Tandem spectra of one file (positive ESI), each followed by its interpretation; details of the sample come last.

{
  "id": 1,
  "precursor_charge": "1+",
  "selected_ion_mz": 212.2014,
  "peak_list": [[55.0548,27,"C4H7+ (loss of C9H19NO)"],[57.0704,8,"C4H9+ (loss of C9H17NO)"],[58.0657,7,"C3H8N+ (loss of C10H18O)"],[60.0449,40,"C2H6NO+ (loss of C11H20)"],[69.0703,40,"C5H9+ (loss of C8H17NO)"],[71.0859,8,"C5H11+ (loss of C8H15NO)"],[72.0811,6,"C4H10N+ (loss of C9H16O)"],[83.0858,58,"C6H11+ (loss of C7H15NO)"],[95.0857,6,"C7H11+ (loss of C6H15NO)"],[97.1014,70,"C7H13+ (loss of C6H13NO)"],[100.1123,12,"C6H14N+ (loss of C7H12O)"],[111.1171,14,"C8H15+ (loss of C5H11NO)"],[135.1172,6,"C10H15+ (loss of C3H11NO)"],[137.0965,13],[153.1641,24,"C11H21+ (loss of C2H5NO)"],[170.1907,75,"C11H24N+ (loss of C2H2O)"],[171.1939,11],[212.2015,100,"C13H26NO+ (precursor)"]]
}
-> Ion C13H26NO+, likely [M+H]+ of C13H25NO; structure open. (p = 0.75). Retention time: 8.2 min.
Possible structures for C13H25NO [M+H]+ (probability): N-[(E)-undec-2-enyl]acetamide, CCCCCCCCC=CCNC(C)=O (0.18) | none of these (0.82)

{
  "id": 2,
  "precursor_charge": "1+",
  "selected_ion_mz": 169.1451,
  "peak_list": [[59.0609,45,"C2H7N2+ (loss of C6H10N2)"],[60.0449,16],[68.0499,23,"C4H6N+ (loss of C4H11N3)"],[69.0703,26,"C5H9+ (loss of C3H8N4)"],[83.0606,26,"C4H7N2+ (loss of C4H10N2)"],[84.0447,17],[86.0967,39,"C5H12N+ (loss of C3H5N3)"],[87.0443,28],[98.0715,14,"C4H8N3+ (loss of C4H9N)"],[100.1123,28,"C6H14N+ (loss of C2H3N3)"],[109.0764,24,"C6H9N2+ (loss of C2H8N2)"],[110.0967,100,"C7H12N+ (loss of CH5N3)"],[111.0920,26,"C6H11N2+ (loss of C2H6N2)"],[124.0873,29,"C6H10N3+ (loss of C2H7N)"],[126.1030,61,"C6H12N3+ (loss of C2H5N)"],[127.0870,62],[127.1234,62,"C7H15N2+ (loss of CH2N2)"],[128.1438,30]]
}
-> Ion formula C8H17N4+; adduct and structure open. (p = 0.99). Retention time: 8.2 min.

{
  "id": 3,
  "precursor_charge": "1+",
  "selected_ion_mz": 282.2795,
  "peak_list": [[55.0548,11,"C4H7+"],[57.0704,13,"C4H9+"],[60.0449,22,"C2H6NO+"],[69.0703,39,"C5H9+"],[71.0859,12,"C5H11+"],[83.0857,34,"C6H11+ (loss of C12H25NO)"],[85.1013,8,"C6H13+ (loss of C12H23NO)"],[90.9767,10],[97.1014,26,"C7H13+ (loss of C11H23NO)"],[111.1170,15,"C8H15+ (loss of C10H21NO)"],[125.1326,7,"C9H17+ (loss of C9H19NO)"],[184.8894,4],[226.1059,5],[227.1179,4],[240.1218,4],[240.2688,35,"C16H34N+ (loss of C2H2O)"],[241.2724,7],[282.2794,100,"C18H36NO+ (precursor)"]]
}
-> Ion formula C18H36NO+; adduct and structure open. (p = 1.00). Retention time: 8.3 min.
Possible structures (probability): N-[(E)-hexadec-2-enyl]acetamide, CCCCCCCCCCCCCC=CCNC(C)=O as [M+H]+ (0.44) | N-[(2S,3R)-3-hydroxyhexadecan-2-yl]acetamide, CCCCCCCCCCCCCC(O)C(C)NC(C)=O as [M+H-H2O]+ (0.08) | none of these (0.48)

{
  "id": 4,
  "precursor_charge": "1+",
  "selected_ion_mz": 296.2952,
  "peak_list": [[55.0548,19,"C4H7+"],[57.0704,29,"C4H9+"],[60.0449,27,"C2H6NO+"],[69.0703,50,"C5H9+"],[71.0859,16,"C5H11+"],[80.9480,21],[83.0857,43,"C6H11+"],[85.1014,10,"C6H13+"],[87.0442,5],[90.9768,28],[97.1014,31,"C7H13+ (loss of C12H25NO)"],[111.1170,23,"C8H15+ (loss of C11H23NO)"],[125.1328,10,"C9H17+ (loss of C10H21NO)"],[157.9728,5],[167.1794,5,"C12H23+ (loss of C7H15NO)"],[193.9030,5],[254.2845,29,"C17H36N+ (loss of C2H2O)"],[296.2950,100,"C19H38NO+ (precursor)"]]
}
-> Ion formula C19H38NO+; adduct and structure open. (p = 1.00). Retention time: 8.3 min.

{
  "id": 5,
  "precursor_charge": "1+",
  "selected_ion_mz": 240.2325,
  "peak_list": [[55.0548,14,"C4H7+ (loss of C11H23NO)"],[57.0704,10,"C4H9+ (loss of C11H21NO)"],[60.0449,25,"C2H6NO+ (loss of C13H24)"],[69.0702,45,"C5H9+ (loss of C10H21NO)"],[71.0859,6,"C5H11+ (loss of C10H19NO)"],[72.0812,4,"C4H10N+ (loss of C11H20O)"],[83.0857,26,"C6H11+ (loss of C9H19NO)"],[85.1013,6,"C6H13+ (loss of C9H17NO)"],[90.9767,10],[97.1014,25,"C7H13+ (loss of C8H17NO)"],[100.1122,16,"C6H14N+ (loss of C9H16O)"],[111.1171,26,"C8H15+ (loss of C7H15NO)"],[125.1328,10,"C9H17+ (loss of C6H13NO)"],[167.1547,6],[181.1953,9,"C13H25+ (loss of C2H5NO)"],[198.2222,44,"C13H28N+ (loss of C2H2O)"],[199.2256,8],[240.2325,100,"C15H30NO+ (precursor)"]]
}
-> Ion formula C15H30NO+; adduct and structure open. (p = 1.00). Retention time: 8.3 min.

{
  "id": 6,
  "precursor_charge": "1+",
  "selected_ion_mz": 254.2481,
  "peak_list": [[55.0548,13,"C4H7+ (loss of C12H25NO)"],[57.0704,14,"C4H9+ (loss of C12H23NO)"],[60.0449,25,"C2H6NO+ (loss of C14H26)"],[69.0703,44,"C5H9+ (loss of C11H23NO)"],[70.0736,3],[71.0859,5,"C5H11+ (loss of C11H21NO)"],[72.0811,2,"C4H10N+ (loss of C12H22O)"],[83.0858,35,"C6H11+ (loss of C10H21NO)"],[84.0892,2],[85.1014,5,"C6H13+ (loss of C10H19NO)"],[97.1014,25,"C7H13+ (loss of C9H19NO)"],[111.1171,16,"C8H15+ (loss of C8H17NO)"],[125.1329,7,"C9H17+ (loss of C7H15NO)"],[139.1487,2,"C10H19+ (loss of C6H13NO)"],[195.2113,4,"C14H27+ (loss of C2H5NO)"],[212.2377,45,"C14H30N+ (loss of C2H2O)"],[213.2412,7],[254.2482,100,"C16H32NO+ (precursor)"]]
}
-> Ion C16H32NO+, likely [M+H]+ of C16H31NO; structure open. (p = 0.82). Retention time: 8.3 min.

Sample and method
Species: Homo sapiens
Instrument: Q Exactive
Material: serum
Title: U19 T1000 Serum Untargeted Metabolomics
